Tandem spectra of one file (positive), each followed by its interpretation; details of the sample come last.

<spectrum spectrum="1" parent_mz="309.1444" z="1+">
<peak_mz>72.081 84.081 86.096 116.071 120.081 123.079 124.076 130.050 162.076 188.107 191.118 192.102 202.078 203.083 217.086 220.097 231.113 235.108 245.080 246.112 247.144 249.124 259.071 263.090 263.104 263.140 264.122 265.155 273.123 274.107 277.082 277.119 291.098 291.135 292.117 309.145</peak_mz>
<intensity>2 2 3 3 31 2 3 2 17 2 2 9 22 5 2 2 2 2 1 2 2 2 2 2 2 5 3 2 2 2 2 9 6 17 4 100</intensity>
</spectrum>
Likely formula C15H20N2O5 ([M+H]+, ion C15H21N2O5+). Likely class: Carboxylic acids and derivatives. Confidence 0.94. Eluted at 164 s.

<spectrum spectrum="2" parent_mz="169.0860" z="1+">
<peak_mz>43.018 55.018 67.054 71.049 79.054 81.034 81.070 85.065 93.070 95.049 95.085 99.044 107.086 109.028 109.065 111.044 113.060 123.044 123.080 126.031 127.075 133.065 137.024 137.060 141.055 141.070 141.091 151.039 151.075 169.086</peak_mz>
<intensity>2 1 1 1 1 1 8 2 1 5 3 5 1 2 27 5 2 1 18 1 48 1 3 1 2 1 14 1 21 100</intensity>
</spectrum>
Ion formula C9H13O3+; adduct and structure open. Confidence 1.00. Eluted at 179 s.

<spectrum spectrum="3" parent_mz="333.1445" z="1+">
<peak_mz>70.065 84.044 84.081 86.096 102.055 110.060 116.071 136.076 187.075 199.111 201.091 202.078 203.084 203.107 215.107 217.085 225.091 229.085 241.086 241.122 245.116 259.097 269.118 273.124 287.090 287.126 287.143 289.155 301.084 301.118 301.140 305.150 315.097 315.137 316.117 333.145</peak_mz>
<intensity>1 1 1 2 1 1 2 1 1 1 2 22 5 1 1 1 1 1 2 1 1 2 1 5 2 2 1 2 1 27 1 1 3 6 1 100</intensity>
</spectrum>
Tentative composition C17H21N2O5+. Confidence 0.53. Eluted at 161 s.

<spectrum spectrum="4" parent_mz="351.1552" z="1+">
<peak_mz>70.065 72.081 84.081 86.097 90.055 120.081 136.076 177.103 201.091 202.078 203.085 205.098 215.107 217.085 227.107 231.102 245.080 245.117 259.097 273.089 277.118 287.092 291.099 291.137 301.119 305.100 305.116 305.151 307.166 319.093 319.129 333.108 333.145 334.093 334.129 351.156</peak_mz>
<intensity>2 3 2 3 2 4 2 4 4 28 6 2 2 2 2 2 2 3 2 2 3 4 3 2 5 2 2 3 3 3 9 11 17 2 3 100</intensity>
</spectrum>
Ion formula C17H23N2O6+; adduct and structure open. Confidence 0.99. Eluted at 172 s.

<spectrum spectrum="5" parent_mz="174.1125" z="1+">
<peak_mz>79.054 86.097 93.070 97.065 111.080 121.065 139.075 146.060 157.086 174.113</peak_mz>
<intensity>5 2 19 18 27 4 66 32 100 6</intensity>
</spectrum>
Likely formula C8H12O3 ([M+NH4]+, ion C8H16NO3+). Confidence 0.92. Eluted at 162 s.

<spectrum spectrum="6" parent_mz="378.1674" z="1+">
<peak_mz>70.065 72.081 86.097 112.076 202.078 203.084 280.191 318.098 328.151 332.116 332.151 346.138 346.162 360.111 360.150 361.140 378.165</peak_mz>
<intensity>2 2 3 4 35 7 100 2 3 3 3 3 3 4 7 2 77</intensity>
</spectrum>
Unknown. Eluted at 185 s.

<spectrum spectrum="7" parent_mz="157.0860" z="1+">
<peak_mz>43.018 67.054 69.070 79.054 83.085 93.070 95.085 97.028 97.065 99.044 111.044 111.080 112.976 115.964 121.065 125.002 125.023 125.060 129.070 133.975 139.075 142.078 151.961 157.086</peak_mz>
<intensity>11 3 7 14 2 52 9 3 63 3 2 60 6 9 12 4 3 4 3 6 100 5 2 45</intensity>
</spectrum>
Likely formula C8H12O3 ([M+H]+, ion C8H13O3+). Confidence 0.96. Eluted at 167 s.
Structure candidates for C8H12O3 [M+H]+, most likely first: 5-(3-oxobutyl)oxolan-2-one, CC(=O)CCC1CCC(=O)O1: 0.16; 6-(2-oxopropyl)oxan-2-one, CC(=O)CC1CCCC(=O)O1: 0.06; none of these: 0.78

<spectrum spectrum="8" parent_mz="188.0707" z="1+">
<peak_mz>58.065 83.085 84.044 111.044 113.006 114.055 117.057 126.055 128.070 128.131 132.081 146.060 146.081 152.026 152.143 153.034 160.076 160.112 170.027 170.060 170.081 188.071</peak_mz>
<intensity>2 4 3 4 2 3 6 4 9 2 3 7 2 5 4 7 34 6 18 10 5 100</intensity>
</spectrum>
Ion formula C11H10NO2+; adduct and structure open. Confidence 0.97. Eluted at 173 s.

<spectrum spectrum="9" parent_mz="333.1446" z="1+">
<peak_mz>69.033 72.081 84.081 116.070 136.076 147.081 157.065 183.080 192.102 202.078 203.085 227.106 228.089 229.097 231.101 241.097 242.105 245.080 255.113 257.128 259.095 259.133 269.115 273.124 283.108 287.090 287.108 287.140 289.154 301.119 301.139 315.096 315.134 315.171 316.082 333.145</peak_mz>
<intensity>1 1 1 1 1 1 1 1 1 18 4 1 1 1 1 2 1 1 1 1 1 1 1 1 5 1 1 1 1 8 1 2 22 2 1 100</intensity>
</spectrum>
Tentative composition C17H21N2O5+. Confidence 0.75. Eluted at 154 s.

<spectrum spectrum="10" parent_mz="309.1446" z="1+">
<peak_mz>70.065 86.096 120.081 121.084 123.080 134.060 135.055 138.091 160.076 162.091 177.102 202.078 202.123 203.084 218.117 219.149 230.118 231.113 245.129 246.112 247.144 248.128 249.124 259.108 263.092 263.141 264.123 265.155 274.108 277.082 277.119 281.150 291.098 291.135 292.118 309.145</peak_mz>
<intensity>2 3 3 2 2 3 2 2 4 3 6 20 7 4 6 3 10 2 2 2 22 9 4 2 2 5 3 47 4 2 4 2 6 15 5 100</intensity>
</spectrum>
Ion formula C15H21N2O5+; adduct and structure open. Confidence 1.00. Eluted at 171 s.

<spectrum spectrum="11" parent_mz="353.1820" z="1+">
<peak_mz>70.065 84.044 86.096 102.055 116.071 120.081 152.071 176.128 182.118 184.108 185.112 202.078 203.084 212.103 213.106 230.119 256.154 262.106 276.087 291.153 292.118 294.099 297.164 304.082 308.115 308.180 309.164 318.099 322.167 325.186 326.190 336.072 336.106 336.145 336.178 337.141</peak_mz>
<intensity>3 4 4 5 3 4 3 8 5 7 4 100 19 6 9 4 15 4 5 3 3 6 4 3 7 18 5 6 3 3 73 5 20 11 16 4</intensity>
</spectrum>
No confident match or formula. Eluted at 148 s.

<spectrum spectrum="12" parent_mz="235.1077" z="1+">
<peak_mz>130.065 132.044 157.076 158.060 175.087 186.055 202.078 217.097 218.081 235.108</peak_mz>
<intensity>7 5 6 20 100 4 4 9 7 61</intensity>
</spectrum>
Likely formula C12H14N2O3 ([M+H]+, ion C12H15N2O3+). Confidence 0.93. Eluted at 163 s.
Structure candidates for C12H14N2O3 [M+H]+, most likely first: COC(=O)C(N)CC1C(=O)Nc2ccccc21 (in silico): 0.15; COC(=O)CC1c2ccccc2NC(=O)C1N: 0.05; COC(=O)C1CC2c3ccccc3NOC2N1: 0.05; COC(=O)C1CC2(O)c3ccccc3NC2N1: 0.05; none of these: 0.70

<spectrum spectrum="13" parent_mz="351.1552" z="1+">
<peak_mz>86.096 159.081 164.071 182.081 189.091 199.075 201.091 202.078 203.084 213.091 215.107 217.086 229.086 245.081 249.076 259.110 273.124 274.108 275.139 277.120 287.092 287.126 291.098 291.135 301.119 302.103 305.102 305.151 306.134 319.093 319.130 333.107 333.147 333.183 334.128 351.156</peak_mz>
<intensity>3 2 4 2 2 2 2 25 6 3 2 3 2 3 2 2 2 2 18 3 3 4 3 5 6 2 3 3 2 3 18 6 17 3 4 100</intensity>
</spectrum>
Ion formula C17H23N2O6+; adduct and structure open. Confidence 0.99. Eluted at 182 s.

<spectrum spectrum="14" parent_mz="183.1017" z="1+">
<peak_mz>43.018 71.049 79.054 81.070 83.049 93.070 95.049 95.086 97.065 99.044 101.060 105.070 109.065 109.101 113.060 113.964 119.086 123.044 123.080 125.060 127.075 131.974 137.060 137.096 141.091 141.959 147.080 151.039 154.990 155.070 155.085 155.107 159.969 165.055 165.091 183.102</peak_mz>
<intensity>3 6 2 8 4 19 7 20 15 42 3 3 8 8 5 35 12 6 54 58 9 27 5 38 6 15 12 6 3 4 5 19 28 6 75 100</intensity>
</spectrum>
Likely formula C10H14O3 ([M+H]+, ion C10H15O3+). Confidence 0.83. Eluted at 179 s.

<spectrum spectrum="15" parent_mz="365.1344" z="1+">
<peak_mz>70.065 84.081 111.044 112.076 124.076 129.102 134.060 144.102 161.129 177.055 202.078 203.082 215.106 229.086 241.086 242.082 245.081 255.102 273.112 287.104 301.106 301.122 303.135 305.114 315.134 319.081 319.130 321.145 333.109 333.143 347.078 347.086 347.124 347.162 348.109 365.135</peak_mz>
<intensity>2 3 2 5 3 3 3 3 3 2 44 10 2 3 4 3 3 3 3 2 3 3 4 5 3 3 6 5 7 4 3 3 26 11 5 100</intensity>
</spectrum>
Best formula C17H20N2O7 as [M+H]+; not identified further. Eluted at 152 s.

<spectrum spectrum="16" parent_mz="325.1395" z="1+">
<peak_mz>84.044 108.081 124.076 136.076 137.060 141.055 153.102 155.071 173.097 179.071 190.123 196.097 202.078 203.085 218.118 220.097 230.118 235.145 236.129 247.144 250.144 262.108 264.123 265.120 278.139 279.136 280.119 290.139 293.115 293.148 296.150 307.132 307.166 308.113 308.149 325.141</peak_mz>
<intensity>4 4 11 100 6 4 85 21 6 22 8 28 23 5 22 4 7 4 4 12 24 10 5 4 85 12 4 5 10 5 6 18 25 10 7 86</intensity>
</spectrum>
Likely formula C15H20N2O6 ([M+H]+, ion C15H21N2O6+). Confidence 0.96. Eluted at 171 s.
Structure candidates for C15H20N2O6 [M+H]+, most likely first: COC(=O)C(Cc1ccc(O)cc1)NC(=O)CCC(N)C(=O)O (in silico): 0.13; none of these: 0.87

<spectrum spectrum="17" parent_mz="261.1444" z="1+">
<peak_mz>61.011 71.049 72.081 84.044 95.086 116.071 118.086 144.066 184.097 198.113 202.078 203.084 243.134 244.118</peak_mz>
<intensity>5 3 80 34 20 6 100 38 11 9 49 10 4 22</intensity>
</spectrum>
Likely formula C11H20N2O5 ([M+H]+, ion C11H21N2O5+). Confidence 0.96. Eluted at 138 s.
Structure candidates for C11H20N2O5 [M+H]+, most likely first: COC(=O)C(N)CCC(=O)NC(C(=O)O)C(C)C (in silico): 0.12; none of these: 0.88

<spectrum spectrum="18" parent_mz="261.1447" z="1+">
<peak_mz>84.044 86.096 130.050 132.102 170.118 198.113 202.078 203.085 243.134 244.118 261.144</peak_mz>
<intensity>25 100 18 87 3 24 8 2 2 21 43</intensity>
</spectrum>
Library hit: gamma-Glutamylleucine; C11H20N2O5; [M+H]+; CC(C)CC(NC(=O)CCC(N)C(=O)O)C(=O)O. Regioisomers cannot be ruled out by MS2. Eluted at 151 s.

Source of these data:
Listed for the study as a whole: Synechococcus, environmental samples
MS platform: Orbitrap Exploris 480
Material: DOM extract with medium algal extract (15 ug)
Method: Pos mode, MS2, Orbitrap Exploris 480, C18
Data set: DOM Interlab Ring Trial LCMS - Lab 26
